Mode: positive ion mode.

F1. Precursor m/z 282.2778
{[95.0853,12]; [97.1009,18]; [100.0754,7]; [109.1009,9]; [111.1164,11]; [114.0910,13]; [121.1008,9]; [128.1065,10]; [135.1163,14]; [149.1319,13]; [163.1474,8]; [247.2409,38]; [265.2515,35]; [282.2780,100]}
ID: Lipid FA 18:1 amide (C18H35NO, [M+H]+), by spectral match. The chain is known only by its carbons and double bonds. Belongs to fatty acid amide. Observed at 21.5 min.
Assigned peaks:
- 95.0853 = C7H11+ (C11H25NO lost)
- 97.1009 = C7H13+ (C11H23NO lost)
- 100.0754 = C5H10NO+ (C13H26 lost)
- 109.1009 = C8H13+ (C10H23NO lost)
- 111.1164 = C8H15+ (C10H21NO lost)
- 114.0910 = C6H12NO+ (C12H24 lost)
- 121.1008 = C9H13+ (C9H23NO lost)
- 128.1065 = C7H14NO+ (C11H22 lost)
- 135.1163 = C10H15+ (C8H21NO lost)
- 149.1319 = C11H17+ (C7H19NO lost)
- 247.2409 = C18H31+ (H2O + NH3 lost)
- 265.2515 = C18H33O+ (NH3 lost)
- 282.2780 = C18H36NO+ (precursor)

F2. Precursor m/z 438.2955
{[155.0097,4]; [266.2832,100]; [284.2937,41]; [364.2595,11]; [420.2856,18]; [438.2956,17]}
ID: Lipid LPE O-16:1 (C21H44NO6P, [M+H]+), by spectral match. Class: ether lysophosphatidylethanolamine. Observed at 19.3 min.
Assigned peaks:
- 155.0097 = C3H8O5P+
- 266.2832 = C18H36N+ (C3H9O6P lost)
- 284.2937 = C18H38NO+ (C3H7O5P lost)
- 364.2595 = C18H39NO4P+ (C3H6O2 lost)
- 420.2856 = C21H43NO5P+ (H2O lost)
- 438.2956 = C21H45NO6P+ (precursor)

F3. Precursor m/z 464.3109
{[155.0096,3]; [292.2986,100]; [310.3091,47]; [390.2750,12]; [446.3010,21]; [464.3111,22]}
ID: [M+H]+ of LPE O-18:2, C23H46NO6P. Confidence 0.95. Observed at 19.2 min.
Assigned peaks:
- 292.2986 = C20H38N+ (C3H9O6P lost)
- 310.3091 = C20H40NO+ (C3H7O5P lost)
- 390.2750 = C20H41NO4P+ (C3H6O2 lost)
- 446.3010 = C23H45NO5P+ (H2O lost)
- 464.3111 = C23H47NO6P+ (precursor)

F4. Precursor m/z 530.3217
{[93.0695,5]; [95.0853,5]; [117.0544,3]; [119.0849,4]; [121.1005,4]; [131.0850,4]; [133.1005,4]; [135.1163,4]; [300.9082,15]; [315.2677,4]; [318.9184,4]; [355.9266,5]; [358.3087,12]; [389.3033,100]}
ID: Fragments are those of a lysophosphatidylethanolamine. Mass fits LPE 22:4, C27H48NO7P, as [M+H]+. Observed at 17.3 min.
Assigned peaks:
- 93.0695 = C7H9+
- 95.0853 = C7H11+
- 119.0849 = C9H11+
- 121.1005 = C9H13+
- 133.1005 = C10H13+
- 358.3087 = C24H40NO+ (C3H9O6P lost)
- 389.3033 = C25H41O3+ (C2H8NO4P lost)

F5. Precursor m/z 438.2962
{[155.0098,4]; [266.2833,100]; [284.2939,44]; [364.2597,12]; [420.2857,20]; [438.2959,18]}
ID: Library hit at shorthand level: LPE O-16:1 | C21H44NO6P | [M+H]+. (ether lysophosphatidylethanolamine). Observed at 18.2 min.
Assigned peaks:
- 155.0098 = C3H8O5P+
- 266.2833 = C18H36N+ (C3H9O6P lost)
- 284.2939 = C18H38NO+ (C3H7O5P lost)
- 364.2597 = C18H39NO4P+ (C3H6O2 lost)
- 420.2857 = C21H43NO5P+ (H2O lost)
- 438.2959 = C21H45NO6P+ (precursor)

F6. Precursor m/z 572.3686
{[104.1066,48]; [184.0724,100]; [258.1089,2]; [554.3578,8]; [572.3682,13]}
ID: [M+H]+ of LPC 22:4, C30H54NO7P (rule-based lipid annotation). Observed at 17.1 min.
Assigned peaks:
- 104.1066 = C5H14NO+
- 184.0724 = C5H15NO4P+
- 554.3578 = C30H53NO6P+ (H2O lost)
- 572.3682 = C30H55NO7P+ (precursor)

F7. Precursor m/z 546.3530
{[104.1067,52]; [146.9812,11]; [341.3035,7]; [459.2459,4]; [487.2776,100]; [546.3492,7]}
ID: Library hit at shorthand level: LPC 18:0 | C26H54NO7P | [M+Na]+. Compound class: lysophosphatidylcholine. Observed at 20.8 min.
Assigned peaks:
- 104.1067 = C5H14NO+
- 146.9812 = C2H5NaO4P+
- 341.3035 = C21H41O3+
- 487.2776 = C23H45NaO7P+ (C3H9N lost)
- 546.3492 = C26H54NNaO7P+ (precursor)

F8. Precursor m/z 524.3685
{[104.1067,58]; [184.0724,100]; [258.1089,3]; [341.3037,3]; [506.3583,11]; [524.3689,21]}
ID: Lipid: LPC 18:0 (C26H54NO7P, [M+H]+). Observed at 21.0 min.
Assigned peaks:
- 104.1067 = C5H14NO+
- 184.0724 = C5H15NO4P+
- 506.3583 = C26H53NO6P+ (H2O lost)
- 524.3689 = C26H55NO7P+ (precursor)

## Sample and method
Organism or sample type: Mus musculus
Acquired on: LTQ Orbitrap Velos Pro
Preparation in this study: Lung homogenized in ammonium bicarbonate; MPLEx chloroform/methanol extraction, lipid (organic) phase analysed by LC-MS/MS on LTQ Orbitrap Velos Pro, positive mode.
This injection: material: lung; method: lipidomics LC-MS/MS positive mode, LTQ Orbitrap Velos Pro; time: 2 days
Data set: Mouse lung lipidomics response to a wild type infectious clone of H7N9 Influenza virus and mutants
Accession: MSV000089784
